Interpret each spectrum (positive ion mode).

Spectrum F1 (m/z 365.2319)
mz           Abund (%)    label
81.0698      21           C6H9+
93.0698      23           C7H9+
95.0853      31           C7H11+
105.0698     28           C8H9+
107.0853     22           C8H11+
119.0853     27           C9H11+
121.1009     100
123.1165     33           C9H15+
133.1011     25
143.0854     27           C11H11+
157.1008     30           C12H13+
173.1325     24           C13H17+
199.1476     42           C15H19+
217.1584     72           C15H21O+
-> Composition C21H33O5+; not identified further. Retention time: 9.9 min.

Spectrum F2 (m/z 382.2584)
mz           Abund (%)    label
95.0853      26           C7H11+
107.0854     22           C8H11+
109.1009     28           C8H13+
119.0853     21           C9H11+
121.1010     100
123.1167     33           C9H15+
133.1012     26
157.1008     23           C12H13+
159.1164     20           C12H15+
173.1322     20           C13H17+
199.1477     47           C15H19+
217.1584     100          C15H21O+
319.1685     32
365.1725     33
-> C21H36NO5+; most likely C21H32O5 as [M+NH4]+. No structure assigned. Retention time: 9.9 min.

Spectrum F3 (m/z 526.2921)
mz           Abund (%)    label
79.0543      15           C6H7+
81.0699      12           C6H9+
91.0541      18           C7H7+
93.0697      16           C7H9+
95.0853      10           C7H11+
105.0697     12           C8H9+
107.0853     8            C8H11+
117.0696     7            C9H9+
119.0853     11           C9H11+
121.1009     5
131.0853     10           C10H11+
133.1009     7
145.1009     6
385.2731     100          C25H37O3+
-> [M+H]+ of LPE 22:6, C27H44NO7P (rule-based lipid annotation). Retention time: 9.9 min.

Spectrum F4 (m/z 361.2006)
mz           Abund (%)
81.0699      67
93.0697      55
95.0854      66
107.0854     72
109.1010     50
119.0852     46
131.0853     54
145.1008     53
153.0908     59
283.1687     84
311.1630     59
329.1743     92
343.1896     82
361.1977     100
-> No confident match or formula. Retention time: 9.9 min.

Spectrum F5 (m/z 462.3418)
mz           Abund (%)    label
86.0964      3
104.1068     100          C5H14NO+
132.1017     19           C6H14NO2+
462.3418     100          precursor
-> Composition C24H48NO7+; not identified further. Retention time: 9.9 min.

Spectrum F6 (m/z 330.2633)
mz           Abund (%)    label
81.0700      4            C6H9+
95.0854      7            C7H11+
97.0646      7            C6H9O+
109.1011     20           C8H13+
123.1166     15           C9H15+
137.0959     18           C9H13O+
141.1271     100          C9H17O+
155.1064     77           C9H15O2+
295.2259     4            C18H31O3+ (loss of H2O + NH3)
-> C18H36NO4+; most likely C18H32O4 as [M+NH4]+. No structure assigned. Likely class: Fatty Acyls. Retention time: 10.0 min.

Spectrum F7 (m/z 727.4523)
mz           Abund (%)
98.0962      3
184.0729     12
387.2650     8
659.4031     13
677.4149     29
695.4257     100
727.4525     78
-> No confident match or formula. Retention time: 10.0 min.

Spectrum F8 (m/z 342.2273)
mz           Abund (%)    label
84.0807      29
95.0854      12           C7H11+
149.0959     24           C10H13O+
191.1064     16
201.1637     15           C15H21+
229.1583     32           C16H21O+
247.1688     27           C16H23O2+ (loss of C2H9NO3)
257.1529     14           C17H21O2+ (loss of CH11NO3)
275.1635     100          C17H23O3+ (loss of CH9NO2)
279.1949     71           C17H27O3+ (loss of CH5NO2)
293.1743     44           C17H25O4+ (loss of CH7NO)
307.1896     17           C18H27O4+ (loss of H2O + NH3)
311.1844     19           C17H27O5+ (loss of CH5N)
325.2019     39
-> Composition C18H32NO5+; not identified further. Retention time: 10.0 min.

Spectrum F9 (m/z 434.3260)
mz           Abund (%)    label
112.1118     100          C7H14N+
177.1270     3
398.3044     4
416.3151     22           C26H42NO3+ (loss of H2O)
434.3255     59           precursor
-> Composition C26H44NO4+; not identified further. Likely class: Steroids and steroid derivatives. Retention time: 10.0 min.

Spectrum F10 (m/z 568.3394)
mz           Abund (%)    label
86.0964      19           C5H12N+
104.1068     50           C5H14NO+
124.9996     7            C2H6O4P+
184.0731     100          C5H15NO4P+
550.3285     4            C30H49NO6P+ (loss of H2O)
568.3405     10           precursor
-> [M+H]+ of LPC 22:6, C30H50NO7P (rule-based lipid annotation). Retention time: 10.0 min.

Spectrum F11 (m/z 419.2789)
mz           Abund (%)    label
81.0699      11           C6H9+
85.0645      9            C5H9O+
93.0696      11           C7H9+
95.0853      15           C7H11+
107.0854     17           C8H11+
109.1010     14           C8H13+
121.1010     13
133.1011     10
135.0800     16           C9H11O+
145.1008     10
149.0956     12           C10H13O+
181.1220     27           C11H17O2+
209.1165     33           C12H17O3+
419.2780     100          precursor
-> Composition C25H39O5+; not identified further. Retention time: 10.0 min.

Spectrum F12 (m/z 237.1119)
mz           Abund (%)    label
111.0438     30           C6H7O2+
111.0802     11           C7H11O+
125.0231     7            C6H5O3+
125.0594     11           C7H9O2+
135.0437     8            C8H7O2+
153.0543     43           C8H9O3+ (loss of C5H8O)
163.0386     10           C9H7O3+ (loss of C4H10O)
181.0491     69           C9H9O4+ (loss of C4H8)
181.1218     10           C11H17O2+ (loss of C2O2)
191.1061     21           C12H15O2+ (loss of CH2O2)
195.1011     15           C11H15O3+ (loss of C2H2O)
209.1168     100          C12H17O3+ (loss of CO)
219.1011     12           C13H15O3+ (loss of H2O)
237.1115     71           precursor
-> Composition C13H17O4+; not identified further. Retention time: 10.0 min.
